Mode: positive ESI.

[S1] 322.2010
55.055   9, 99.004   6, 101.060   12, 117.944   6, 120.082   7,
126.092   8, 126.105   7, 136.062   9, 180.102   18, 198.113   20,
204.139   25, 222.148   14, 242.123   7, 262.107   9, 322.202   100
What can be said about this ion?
Composition C18H28NO4+; not identified further. tR 3.0 min.
Fragment ions: 322.202: precursor | 222.148: C13H20NO2+ (loss of C5H8O2) | 204.139: C13H18NO+ (loss of C5H10O3) | 198.113: C10H16NO3+ (loss of C8H12O) | 180.102: C10H14NO2+ (loss of C8H14O2) | 126.092: C7H12NO+ (loss of C11H16O3) | 120.082: C8H10N+ | 101.060: C5H9O2+ | 55.055: C4H7+

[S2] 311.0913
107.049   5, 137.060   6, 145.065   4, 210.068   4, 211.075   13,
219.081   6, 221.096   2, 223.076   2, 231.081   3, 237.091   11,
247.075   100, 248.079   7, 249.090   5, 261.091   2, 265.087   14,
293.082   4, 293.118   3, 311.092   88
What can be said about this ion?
C18H15O5+; most likely C18H14O5 as [M+H]+. No structure assigned. tR 3.2 min.
Fragment ions: 311.092: precursor | 265.087: C17H13O3+ (loss of CH2O2) | 247.075: C17H11O2+ (loss of CH2O2 + H2O) | 237.091: C16H13O2+ (loss of C2H2O3) | 219.081: C16H11O+ (loss of C2H4O4) | 211.075: C14H11O2+ (loss of C4H4O3) | 145.065: C10H9O+ (loss of C8H6O4) | 137.060: C8H9O2+ (loss of C10H6O3) | 107.049: C7H7O+

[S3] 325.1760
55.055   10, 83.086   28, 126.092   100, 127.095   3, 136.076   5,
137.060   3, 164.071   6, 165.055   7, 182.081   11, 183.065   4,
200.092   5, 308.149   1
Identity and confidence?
Ion formula probably C16H25N2O5+. tR 2.9 min.
Fragment ions: 200.092: C9H14NO4+ (loss of C7H11NO) | 183.065: C9H11O4+ (loss of C7H14N2O) | 182.081: C9H12NO3+ (loss of C7H13NO2) | 165.055: C9H9O3+ (loss of C7H16N2O2) | 164.071: C9H10NO2+ (loss of C7H15NO3) | 136.076: C8H10NO+ (loss of C8H15NO4) | 126.092: C7H12NO+ (loss of C9H13NO4) | 83.086: C6H11+ | 55.055: C4H7+

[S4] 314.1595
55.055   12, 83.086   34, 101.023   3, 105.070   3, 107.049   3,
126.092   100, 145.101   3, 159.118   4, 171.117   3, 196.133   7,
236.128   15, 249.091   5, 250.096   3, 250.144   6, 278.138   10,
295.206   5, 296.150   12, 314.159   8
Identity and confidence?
Composition C15H24NO6+; not identified further. Class: Carboxylic acids and derivatives. tR 3.3 min.
Fragment ions: 314.159: precursor | 296.150: C15H22NO5+ (loss of H2O) | 250.144: C14H20NO3+ (loss of CH2O2 + H2O) | 236.128: C13H18NO3+ (loss of C2H6O3) | 196.133: C11H18NO2+ (loss of C4H6O4) | 126.092: C7H12NO+ (loss of C8H12O5) | 83.086: C6H11+ | 55.055: C4H7+

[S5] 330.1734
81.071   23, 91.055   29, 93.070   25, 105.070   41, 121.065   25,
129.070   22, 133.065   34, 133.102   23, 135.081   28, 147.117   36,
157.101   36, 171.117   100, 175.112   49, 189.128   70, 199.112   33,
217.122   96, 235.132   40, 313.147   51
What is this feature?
Composition C16H28NO4S+; not identified further. tR 3.6 min.
Fragment ions: 313.147: C16H25O4S+ (loss of NH3) | 235.132: C14H19O3+ (loss of C2H9NOS) | 217.122: C14H17O2+ (loss of C2H11NO2S) | 199.112: C14H15O+ (loss of C2H13NO3S) | 189.128: C13H17O+ (loss of C3H11NO3S) | 175.112: C12H15O+ (loss of C4H13NO3S) | 171.117: C13H15+ (loss of C3H13NO4S) | 157.101: C12H13+ (loss of C4H15NO4S) | 147.117: C11H15+ (loss of C5H13NO4S) | 135.081: C9H11O+ (loss of C7H17NO3S) | 133.102: C10H13+ (loss of C6H15NO4S) | 133.065: C9H9O+ (loss of C7H19NO3S) | 129.070: C10H9+ | 121.065: C8H9O+ | 105.070: C8H9+ | 93.070: C7H9+ | 91.055: C7H7+ | 81.071: C6H9+

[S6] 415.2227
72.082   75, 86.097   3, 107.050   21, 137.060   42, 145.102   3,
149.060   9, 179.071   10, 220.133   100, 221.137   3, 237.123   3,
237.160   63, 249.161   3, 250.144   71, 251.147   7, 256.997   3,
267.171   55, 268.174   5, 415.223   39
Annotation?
C23H31N2O5+; most likely C23H30N2O5 as [M+H]+. No structure assigned. tR 3.3 min.
Fragment ions: 415.223: precursor | 267.171: C14H23N2O3+ (loss of C9H8O2) | 250.144: C14H20NO3+ (loss of C9H11NO2) | 237.160: C13H21N2O2+ (loss of C10H10O3) | 220.133: C13H18NO2+ (loss of C10H13NO3) | 179.071: C10H11O3+ | 149.060: C9H9O2+ | 137.060: C8H9O2+ | 107.050: C7H7O+ | 72.082: C4H10N+
Possible structures for C23H30N2O5 [M+H]+ (probability): COc1cc(CCC(=O)NCCCCNC(=O)CCc2ccc(O)cc2)ccc1O (in silico), p=21% | not listed, p=79%

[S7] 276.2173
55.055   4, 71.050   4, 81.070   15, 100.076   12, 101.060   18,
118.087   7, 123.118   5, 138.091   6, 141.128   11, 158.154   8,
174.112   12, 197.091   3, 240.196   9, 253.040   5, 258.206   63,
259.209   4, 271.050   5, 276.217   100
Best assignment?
C14H30NO4+; most likely C14H29NO4 as [M+H]+. No structure assigned. tR 2.7 min.
Fragment ions: 276.217: precursor | 258.206: C14H28NO3+ (loss of H2O) | 240.196: C14H26NO2+ (loss of 2 H2O) | 174.112: C8H16NO3+ (loss of C6H14O) | 158.154: C9H20NO+ (loss of C5H10O3) | 141.128: C9H17O+ (loss of C5H13NO3) | 138.091: C8H12NO+ (loss of C6H18O3) | 123.118: C9H15+ (loss of C5H15NO4) | 118.087: C5H12NO2+ (loss of C9H18O2) | 101.060: C5H9O2+ (loss of C9H21NO2) | 100.076: C5H10NO+ (loss of C9H20O3) | 81.070: C6H9+ (loss of C8H21NO4) | 71.050: C4H7O+ | 55.055: C4H7+

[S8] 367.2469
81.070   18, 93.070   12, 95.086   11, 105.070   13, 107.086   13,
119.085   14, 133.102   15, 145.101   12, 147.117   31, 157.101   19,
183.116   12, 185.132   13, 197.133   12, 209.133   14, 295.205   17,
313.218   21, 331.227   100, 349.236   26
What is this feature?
C21H35O5+; most likely C21H34O5 as [M+H]+. No structure assigned. tR 3.5 min.
Fragment ions: 331.227: C21H31O3+ (loss of 2 H2O) | 313.218: C21H29O2+ (loss of 3 H2O) | 197.133: C15H17+ (loss of C6H18O5) | 185.132: C14H17+ (loss of C7H18O5) | 183.116: C14H15+ (loss of C7H20O5) | 157.101: C12H13+ | 147.117: C11H15+ | 145.101: C11H13+ | 133.102: C10H13+ | 119.085: C9H11+ | 107.086: C8H11+ | 105.070: C8H9+ | 95.086: C7H11+ | 93.070: C7H9+ | 81.070: C6H9+
Possible structures for C21H34O5 [M+H]+ (probability): Cortolone, CC12CCC(O)CC1CCC1C2C(=O)CC2(C)C1CCC2(O)C(O)CO, p=19% | CC12CC(=O)C3C(CCC4C(O)C(O)CCC43C)C1CCC2C(O)CO (in silico), p=3% | not listed, p=78%

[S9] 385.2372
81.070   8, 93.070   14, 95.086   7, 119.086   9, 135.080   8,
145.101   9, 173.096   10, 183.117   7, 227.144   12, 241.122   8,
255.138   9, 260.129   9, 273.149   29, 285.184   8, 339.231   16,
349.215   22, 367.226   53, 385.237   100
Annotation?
Composition C24H33O4+; not identified further. tR 4.0 min.
Fragment ions: 385.237: precursor | 367.226: C24H31O3+ (loss of H2O) | 273.149: C17H21O3+ (loss of C7H12O) | 255.138: C17H19O2+ (loss of C7H14O2) | 241.122: C16H17O2+ (loss of C8H16O2) | 227.144: C16H19O+ (loss of C8H14O3) | 183.117: C14H15+ | 173.096: C12H13O+ | 145.101: C11H13+ | 135.080: C9H11O+ | 119.086: C9H11+ | 95.086: C7H11+ | 93.070: C7H9+ | 81.070: C6H9+

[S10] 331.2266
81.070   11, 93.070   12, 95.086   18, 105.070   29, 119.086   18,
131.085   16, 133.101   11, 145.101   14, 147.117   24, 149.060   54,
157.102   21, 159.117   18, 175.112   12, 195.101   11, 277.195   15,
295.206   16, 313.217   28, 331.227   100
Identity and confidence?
Composition C21H31O3+; not identified further. tR 2.9 min.
Fragment ions: 331.227: precursor | 313.217: C21H29O2+ (loss of H2O) | 295.206: C21H27O+ (loss of 2 H2O) | 277.195: C21H25+ (loss of 3 H2O) | 195.101: C11H15O3+ (loss of C10H16) | 175.112: C12H15O+ (loss of C9H16O2) | 159.117: C12H15+ (loss of C9H16O3) | 157.102: C12H13+ (loss of C9H18O3) | 149.060: C9H9O2+ (loss of C12H22O) | 147.117: C11H15+ (loss of C10H16O3) | 145.101: C11H13+ (loss of C10H18O3) | 133.101: C10H13+ (loss of C11H18O3) | 131.085: C10H11+ | 119.086: C9H11+ | 105.070: C8H9+ | 95.086: C7H11+ | 93.070: C7H9+ | 81.070: C6H9+

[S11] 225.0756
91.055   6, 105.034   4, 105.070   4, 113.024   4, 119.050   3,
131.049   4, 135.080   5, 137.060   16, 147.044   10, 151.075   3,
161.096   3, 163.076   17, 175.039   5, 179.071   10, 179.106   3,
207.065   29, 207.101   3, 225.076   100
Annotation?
C11H13O5+; most likely C11H12O5 as [M+H]+. No structure assigned. tR 3.4 min.
Fragment ions: 225.076: precursor | 207.065: C11H11O4+ (loss of H2O) | 179.071: C10H11O3+ (loss of CH2O2) | 175.039: C10H7O3+ (loss of CH6O2) | 163.076: C10H11O2+ (loss of CH2O3) | 151.075: C9H11O2+ (loss of C2H2O3) | 147.044: C9H7O2+ (loss of C2H6O3) | 137.060: C8H9O2+ (loss of C3H4O3) | 135.080: C9H11O+ (loss of C2H2O4) | 131.049: C9H7O+ (loss of C2H6O4) | 119.050: C8H7O+ (loss of C3H6O4) | 113.024: C5H5O3+ (loss of C6H8O2) | 105.070: C8H9+ (loss of C3H4O5) | 105.034: C7H5O+ (loss of C4H8O4) | 91.055: C7H7+ (loss of C4H6O5)
Possible structures for C11H12O5 [M+H]+ (probability): Multiforisin A, CC=Cc1oc(=O)c(CO)c(OC)c1C=O, p=27% | Erinaceolactone F, COc1cc2c(c(O)c1CCO)COC2=O, p=13% | not listed, p=60%

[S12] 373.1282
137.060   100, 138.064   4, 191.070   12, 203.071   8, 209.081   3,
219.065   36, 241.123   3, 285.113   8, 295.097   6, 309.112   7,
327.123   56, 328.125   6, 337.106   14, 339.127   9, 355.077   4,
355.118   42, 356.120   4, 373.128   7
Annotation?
Composition C20H21O7+; not identified further. tR 3.5 min.
Fragment ions: 373.128: precursor | 355.118: C20H19O6+ (loss of H2O) | 327.123: C19H19O5+ (loss of CH2O2) | 309.112: C19H17O4+ (loss of CH2O2 + H2O) | 295.097: C18H15O4+ (loss of C2H6O3) | 285.113: C17H17O4+ (loss of C3H4O3) | 219.065: C12H11O4+ (loss of C8H10O3) | 203.071: C12H11O3+ (loss of C8H10O4) | 191.070: C11H11O3+ (loss of C9H10O4) | 137.060: C8H9O2+

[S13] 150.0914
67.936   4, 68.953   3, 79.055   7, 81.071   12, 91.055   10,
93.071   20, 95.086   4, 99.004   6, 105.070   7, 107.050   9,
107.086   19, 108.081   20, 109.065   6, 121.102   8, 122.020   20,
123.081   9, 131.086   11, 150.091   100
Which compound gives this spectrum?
Composition C9H12NO+; not identified further. tR 3.7 min.
Fragment ions: 150.091: precursor | 123.081: C8H11O+ (loss of HCN) | 109.065: C7H9O+ (loss of C2H3N) | 108.081: C7H10N+ (loss of C2H2O) | 107.086: C8H11+ (loss of HNCO) | 107.050: C7H7O+ (loss of C2H5N) | 105.070: C8H9+ (loss of CH3NO) | 95.086: C7H11+ (loss of C2HNO) | 93.071: C7H9+ (loss of C2H3NO) | 91.055: C7H7+ (loss of C2H5NO) | 81.071: C6H9+ (loss of C3H3NO) | 79.055: C6H7+ (loss of C3H5NO)

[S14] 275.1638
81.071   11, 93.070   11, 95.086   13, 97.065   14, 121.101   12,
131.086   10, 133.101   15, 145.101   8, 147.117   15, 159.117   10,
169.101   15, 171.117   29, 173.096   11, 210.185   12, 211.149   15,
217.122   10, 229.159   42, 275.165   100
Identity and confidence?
C17H23O3+; most likely C17H22O3 as [M+H]+. No structure assigned. tR 3.5 min.
Fragment ions: 275.165: precursor | 229.159: C16H21O+ (loss of CH2O2) | 217.122: C14H17O2+ (loss of C3H6O) | 211.149: C16H19+ (loss of CH2O2 + H2O) | 173.096: C12H13O+ (loss of C5H10O2) | 171.117: C13H15+ (loss of C4H8O3) | 169.101: C13H13+ (loss of C4H10O3) | 159.117: C12H15+ (loss of C5H8O3) | 147.117: C11H15+ (loss of C6H8O3) | 145.101: C11H13+ (loss of C6H10O3) | 133.101: C10H13+ (loss of C7H10O3) | 131.086: C10H11+ (loss of C7H12O3) | 121.101: C9H13+ (loss of C8H10O3) | 97.065: C6H9O+ (loss of C11H14O2) | 95.086: C7H11+ (loss of C10H12O3) | 93.070: C7H9+ (loss of C10H14O3) | 81.071: C6H9+ (loss of C11H14O3)
Possible structures for C17H22O3 [M+H]+ (probability): CC12CCCC3(OC1=O)C2CC=C1CC(=O)CCC13C, p=19% | CC1(C(=O)O)CCCC2(C)C3=CC(=O)CCC3=CCC12, p=7% | CC12CCC(=O)C=C1CCC1C2=CCCC1(C)C(=O)O, p=6% | CC1C(=O)CCC2(C)C1=CCC1(C(=O)O)CCCC=C21, p=5% | not listed, p=63%

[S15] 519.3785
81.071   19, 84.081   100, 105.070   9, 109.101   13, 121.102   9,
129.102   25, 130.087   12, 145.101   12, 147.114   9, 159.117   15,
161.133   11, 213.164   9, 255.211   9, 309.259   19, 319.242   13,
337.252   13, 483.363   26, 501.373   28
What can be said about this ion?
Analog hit: Lys-HDCA | CC(CCC(=O)NC(CCCCN)C(=O)O)C1CCC2C3CC(O)C4CC(O)CCC4(C)C3CCC12C | [M+H]+ | delta -2.0157 | -H2. 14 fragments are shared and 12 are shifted. That gives C30H50N2O5 ([M+H]+). Treat the relationship as a lead only. tR 4.0 min.
Fragment ions: 213.164: C16H21+ | 161.133: C12H17+ | 159.117: C12H15+ | 147.114: C6H15N2O2+ | 145.101: C11H13+ | 130.087: C6H12NO2+ | 129.102: C6H13N2O+ | 121.102: C9H13+ | 109.101: C8H13+ | 105.070: C8H9+ | 84.081: C5H10N+ | 81.071: C6H9+

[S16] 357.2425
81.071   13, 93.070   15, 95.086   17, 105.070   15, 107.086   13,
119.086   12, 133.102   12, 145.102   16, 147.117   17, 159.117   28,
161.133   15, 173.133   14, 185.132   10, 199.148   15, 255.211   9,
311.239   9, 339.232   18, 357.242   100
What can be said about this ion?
Level 3: related to the [M+H-H2O]+ ion of 7-hydroxy-10-(hydroxymethyl)-4,8,11,15-tetramethylbicyclo[11.2.0]pentadeca-4,8,14-trien-6-one, CC1=CC(=O)C(O)C(C)=CC(CO)C(C)CC2C=C(C)C2CC1, with +C3H4O (+56.0262 Da). (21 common, 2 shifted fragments) That gives C23H33O3+. Treat the relationship as a lead only. tR 3.7 min.
Fragment ions: 357.242: precursor | 339.232: C23H31O2+ (loss of H2O) | 255.211: C19H27+ (loss of C4H6O3) | 199.148: C15H19+ (loss of C8H14O3) | 185.132: C14H17+ (loss of C9H16O3) | 173.133: C13H17+ (loss of C10H16O3) | 161.133: C12H17+ (loss of C11H16O3) | 159.117: C12H15+ (loss of C11H18O3) | 147.117: C11H15+ | 145.102: C11H13+ | 133.102: C10H13+ | 119.086: C9H11+ | 107.086: C8H11+ | 105.070: C8H9+ | 95.086: C7H11+ | 93.070: C7H9+ | 81.071: C6H9+

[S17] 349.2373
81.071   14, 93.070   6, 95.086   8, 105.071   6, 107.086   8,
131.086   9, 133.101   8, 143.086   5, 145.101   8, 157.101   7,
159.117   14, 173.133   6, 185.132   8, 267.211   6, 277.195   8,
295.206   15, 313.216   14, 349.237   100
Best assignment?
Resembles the [M+H]+ spectrum of ALFADOLONE (aDOLONE) ACETATE, BP STANDARD (CC(=O)OCC(=O)C1CCC2C3CCC4CC(O)CCC4(C)C3C(=O)CC12C, m/z 391.2479); the precursor differs by -C2H2O. (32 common, 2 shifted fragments) That gives C21H32O4 ([M+H]+). The formula is firmer than the structure. tR 2.9 min.
Fragment ions: 349.237: precursor | 313.216: C21H29O2+ (loss of 2 H2O) | 295.206: C21H27O+ (loss of 3 H2O) | 277.195: C21H25+ (loss of H8O4) | 267.211: C20H27+ (loss of CH6O4) | 185.132: C14H17+ (loss of C7H16O4) | 173.133: C13H17+ (loss of C8H16O4) | 159.117: C12H15+ (loss of C9H18O4) | 157.101: C12H13+ (loss of C9H20O4) | 145.101: C11H13+ | 143.086: C11H11+ | 133.101: C10H13+ | 131.086: C10H11+ | 107.086: C8H11+ | 105.071: C8H9+ | 93.070: C7H9+

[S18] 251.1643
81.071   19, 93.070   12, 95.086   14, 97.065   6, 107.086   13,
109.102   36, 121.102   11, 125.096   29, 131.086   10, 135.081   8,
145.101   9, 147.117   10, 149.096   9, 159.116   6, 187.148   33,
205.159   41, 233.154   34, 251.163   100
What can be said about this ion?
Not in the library, but it fragments like Damsin (C=C1C(=O)OC2C1CCC(C)C1CCC(=O)C12C) offset by +2.0157 = +H2. (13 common, 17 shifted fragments) Ion C15H23O3+, neutral C15H22O3. The scaffold is a hypothesis. tR 3.5 min.
Fragment ions: 251.163: precursor | 233.154: C15H21O2+ (loss of H2O) | 205.159: C14H21O+ (loss of CH2O2) | 187.148: C14H19+ (loss of CH2O2 + H2O) | 149.096: C10H13O+ (loss of C5H10O2) | 147.117: C11H15+ (loss of C4H8O3) | 145.101: C11H13+ (loss of C4H10O3) | 135.081: C9H11O+ (loss of C6H12O2) | 131.086: C10H11+ (loss of C5H12O3) | 125.096: C8H13O+ (loss of C7H10O2) | 121.102: C9H13+ (loss of C6H10O3) | 109.102: C8H13+ (loss of C7H10O3) | 107.086: C8H11+ (loss of C7H12O3) | 97.065: C6H9O+ (loss of C9H14O2) | 95.086: C7H11+ (loss of C8H12O3) | 93.070: C7H9+ (loss of C8H14O3) | 81.071: C6H9+ (loss of C9H14O3)

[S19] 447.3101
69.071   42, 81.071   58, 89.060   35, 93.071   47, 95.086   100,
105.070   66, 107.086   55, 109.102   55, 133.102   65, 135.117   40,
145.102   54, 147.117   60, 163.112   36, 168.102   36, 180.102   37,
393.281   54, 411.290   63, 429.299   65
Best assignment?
Composition C27H43O5+; not identified further. tR 3.9 min.
Fragment ions: 411.290: C27H39O3+ (loss of 2 H2O) | 393.281: C27H37O2+ (loss of 3 H2O) | 163.112: C11H15O+ | 147.117: C11H15+ | 145.102: C11H13+ | 135.117: C10H15+ | 133.102: C10H13+ | 109.102: C8H13+ | 107.086: C8H11+ | 105.070: C8H9+ | 95.086: C7H11+ | 93.071: C7H9+ | 81.071: C6H9+ | 69.071: C5H9+

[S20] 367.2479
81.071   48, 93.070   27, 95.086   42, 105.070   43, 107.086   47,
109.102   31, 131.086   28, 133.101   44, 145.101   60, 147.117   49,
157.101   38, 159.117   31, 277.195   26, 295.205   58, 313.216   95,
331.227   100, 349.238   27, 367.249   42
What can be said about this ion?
C21H35O5+; most likely C21H34O5 as [M+H]+. No structure assigned. tR 2.8 min.
Fragment ions: 367.249: precursor | 349.238: C21H33O4+ (loss of H2O) | 331.227: C21H31O3+ (loss of 2 H2O) | 313.216: C21H29O2+ (loss of 3 H2O) | 277.195: C21H25+ (loss of H10O5) | 159.117: C12H15+ | 157.101: C12H13+ | 147.117: C11H15+ | 145.101: C11H13+ | 133.101: C10H13+ | 131.086: C10H11+ | 109.102: C8H13+ | 107.086: C8H11+ | 105.070: C8H9+ | 95.086: C7H11+ | 93.070: C7H9+ | 81.071: C6H9+
Possible structures for C21H34O5 [M+H]+ (probability): Cortolone, CC12CCC(O)CC1CCC1C2C(=O)CC2(C)C1CCC2(O)C(O)CO, p=19% | CC12CC(=O)C3C(CCC4C(O)C(O)CCC43C)C1CCC2C(O)CO (in silico), p=3% | not listed, p=78%

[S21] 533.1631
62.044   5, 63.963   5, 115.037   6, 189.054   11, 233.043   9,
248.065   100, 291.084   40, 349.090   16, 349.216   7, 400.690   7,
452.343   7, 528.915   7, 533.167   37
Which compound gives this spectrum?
C24H30NaO12+; most likely C24H30O12 as [M+Na]+. No structure assigned. tR 3.3 min.
Fragment ions: 533.167: precursor | 349.090: C15H18NaO8+ (loss of C9H12O4) | 291.084: C13H16NaO6+ | 248.065: C11H13NaO5+• | 233.043: C10H10NaO5+ | 189.054: C9H10NaO3+ | 115.037: C3H8NaO3+

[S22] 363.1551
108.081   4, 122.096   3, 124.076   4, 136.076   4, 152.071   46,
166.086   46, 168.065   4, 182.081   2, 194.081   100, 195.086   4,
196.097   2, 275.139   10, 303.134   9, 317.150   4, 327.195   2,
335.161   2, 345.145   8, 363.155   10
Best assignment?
Ion formula probably C18H23N2O6+. tR 2.9 min.
Fragment ions: 363.155: precursor | 345.145: C18H21N2O5+ (loss of H2O) | 317.150: C17H21N2O4+ (loss of CH2O2) | 303.134: C16H19N2O4+ (loss of C2H4O2) | 275.139: C15H19N2O3+ (loss of C3H4O3) | 194.081: C10H12NO3+ (loss of C8H11NO3) | 166.086: C9H12NO2+ (loss of C9H11NO4) | 152.071: C8H10NO2+ | 136.076: C8H10NO+

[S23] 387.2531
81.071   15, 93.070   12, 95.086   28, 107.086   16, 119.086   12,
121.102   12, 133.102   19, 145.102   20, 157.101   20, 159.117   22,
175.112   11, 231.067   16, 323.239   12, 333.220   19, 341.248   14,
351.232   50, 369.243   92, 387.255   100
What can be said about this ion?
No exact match. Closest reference: Gitoxigenin, CC12CCC(O)CC1CCC1C2CCC2(C)C(C3=CC(=O)OC3)C(O)CC12O ([M+H-H2O]+ 373.2373), shifted by +14.0157 (+CH2). (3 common, 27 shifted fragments) Ion formula C24H35O4+. The link is tentative. tR 3.8 min.
Fragment ions: 387.255: precursor | 369.243: C24H33O3+ (loss of H2O) | 351.232: C24H31O2+ (loss of 2 H2O) | 159.117: C12H15+ | 157.101: C12H13+ | 145.102: C11H13+ | 133.102: C10H13+ | 121.102: C9H13+ | 119.086: C9H11+ | 107.086: C8H11+ | 95.086: C7H11+ | 93.070: C7H9+ | 81.071: C6H9+

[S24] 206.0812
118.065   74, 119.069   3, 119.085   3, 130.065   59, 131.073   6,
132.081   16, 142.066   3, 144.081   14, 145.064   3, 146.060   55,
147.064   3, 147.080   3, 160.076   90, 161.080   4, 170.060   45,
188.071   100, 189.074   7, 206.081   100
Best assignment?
Level 2: Indolelactic acid | C11H11NO3 | [M+H]+ | O=C(O)C(O)Cc1c[nH]c2ccccc12 Stereochemistry is not determined. tR 2.8 min.
Fragment ions: 206.081: precursor | 188.071: C11H10NO2+ (loss of H2O) | 170.060: C11H8NO+ (loss of 2 H2O) | 160.076: C10H10NO+ (loss of CH2O2) | 146.060: C9H8NO+ (loss of C2H4O2) | 144.081: C10H10N+ (loss of CH2O3) | 142.066: C10H8N+ (loss of CH2O2 + H2O) | 132.081: C9H10N+ (piece *Cc1c[nH]c2ccccc12) | 130.065: C9H8N+ indolylmethyl (quinolinium) | 118.065: C8H8N+ (piece *c1c[nH]c2ccccc12)

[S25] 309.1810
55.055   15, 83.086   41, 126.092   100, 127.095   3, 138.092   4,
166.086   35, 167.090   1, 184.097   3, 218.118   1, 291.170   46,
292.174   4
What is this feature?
The ion is best explained as C16H25N2O4+. tR 3.3 min.
Fragment ions: 291.170: C16H23N2O3+ (loss of H2O) | 166.086: C9H12NO2+ (loss of C7H13NO2) | 126.092: C7H12NO+ (loss of C9H13NO3) | 83.086: C6H11+ | 55.055: C4H7+

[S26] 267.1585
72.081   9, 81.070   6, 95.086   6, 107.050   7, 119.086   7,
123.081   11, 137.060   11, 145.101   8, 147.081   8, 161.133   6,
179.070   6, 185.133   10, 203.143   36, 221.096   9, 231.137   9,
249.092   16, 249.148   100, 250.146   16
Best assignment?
C15H23O4+; most likely C15H22O4 as [M+H]+. No structure assigned. tR 3.4 min.
Fragment ions: 249.148: C15H21O3+ (loss of H2O) | 203.143: C14H19O+ (loss of CH2O2 + H2O) | 185.133: C14H17+ (loss of CH6O4) | 179.070: C10H11O3+ (loss of C5H12O) | 161.133: C12H17+ (loss of C3H6O4) | 147.081: C10H11O+ (loss of C5H12O3) | 145.101: C11H13+ (loss of C4H10O4) | 137.060: C8H9O2+ (loss of C7H14O2) | 123.081: C8H11O+ (loss of C7H12O3) | 119.086: C9H11+ (loss of C6H12O4) | 107.050: C7H7O+ (loss of C8H16O3) | 95.086: C7H11+ (loss of C8H12O4) | 81.070: C6H9+ (loss of C9H14O4)

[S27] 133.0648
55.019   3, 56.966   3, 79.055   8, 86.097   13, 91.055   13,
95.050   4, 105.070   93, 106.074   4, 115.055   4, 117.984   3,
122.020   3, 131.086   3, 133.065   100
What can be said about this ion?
Putatively cinnamaldehyde (C9H8O, [M+H]+): c1(C=CC=O)ccccc1 Regioisomers cannot be ruled out by MS2. tR 3.1 min.
Fragment ions: 133.065: precursor | 115.055: C9H7+ (loss of H2O) | 105.070: C8H9+ (loss of CO) | 91.055: C7H7+ (loss of C2H2O) | 79.055: C6H7+ (loss of C3H2O) | 55.019: C3H3O+ (loss of C6H6)

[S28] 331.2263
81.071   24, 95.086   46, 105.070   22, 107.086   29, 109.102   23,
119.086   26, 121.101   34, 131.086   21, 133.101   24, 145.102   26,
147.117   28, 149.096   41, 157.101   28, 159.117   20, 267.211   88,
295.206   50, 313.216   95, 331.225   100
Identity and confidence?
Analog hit: 12,15-dihydroxy-7-methyl-8-oxabicyclo[11.3.0]hexadeca-2,10-dien-9-one | CC1CCCC=CC2CC(O)CC2C(O)C=CC(=O)O1 | [M+H-H2O]+ | delta +68.0626 | +C5H8. (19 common, 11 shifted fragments) That gives C21H31O3+. The formula is firmer than the structure. tR 3.4 min.
Fragment ions: 331.225: precursor | 313.216: C21H29O2+ (loss of H2O) | 295.206: C21H27O+ (loss of 2 H2O) | 267.211: C20H27+ (loss of CH2O2 + H2O) | 159.117: C12H15+ (loss of C9H16O3) | 157.101: C12H13+ (loss of C9H18O3) | 147.117: C11H15+ (loss of C10H16O3) | 145.102: C11H13+ (loss of C10H18O3) | 133.101: C10H13+ (loss of C11H18O3) | 131.086: C10H11+ | 121.101: C9H13+ | 119.086: C9H11+ | 109.102: C8H13+ | 107.086: C8H11+ | 105.070: C8H9+ | 95.086: C7H11+ | 81.071: C6H9+

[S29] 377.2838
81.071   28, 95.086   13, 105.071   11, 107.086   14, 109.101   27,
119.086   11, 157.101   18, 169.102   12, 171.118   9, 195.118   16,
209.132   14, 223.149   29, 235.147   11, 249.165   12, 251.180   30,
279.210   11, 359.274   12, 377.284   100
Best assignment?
Composition C27H37O+; not identified further. tR 3.4 min.
Fragment ions: 377.284: precursor | 359.274: C27H35+ (loss of H2O) | 279.210: C21H27+ (loss of C6H10O) | 251.180: C19H23+ (loss of C8H14O) | 249.165: C19H21+ (loss of C8H16O) | 223.149: C17H19+ (loss of C10H18O) | 209.132: C16H17+ (loss of C11H20O) | 195.118: C15H15+ (loss of C12H22O) | 171.118: C13H15+ | 169.102: C13H13+ | 157.101: C12H13+ | 119.086: C9H11+ | 109.101: C8H13+ | 107.086: C8H11+ | 105.071: C8H9+ | 95.086: C7H11+ | 81.071: C6H9+

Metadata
Organism: Rattus norvegicus
Mass spectrometer: Q Exactive
Treatment: prebiotic diet (GOS and polydextrose)
Sleep: sleep deprivation
Extract: methanol-water methanol-water (1:1)
Strain: Sprague Dawley
Time: time point 3
Latitude and longitude as deposited: 42.06 N, 87.67 W
Material: feces
Method: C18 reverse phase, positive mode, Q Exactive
Study: ONR Primary - Stool and Plasma
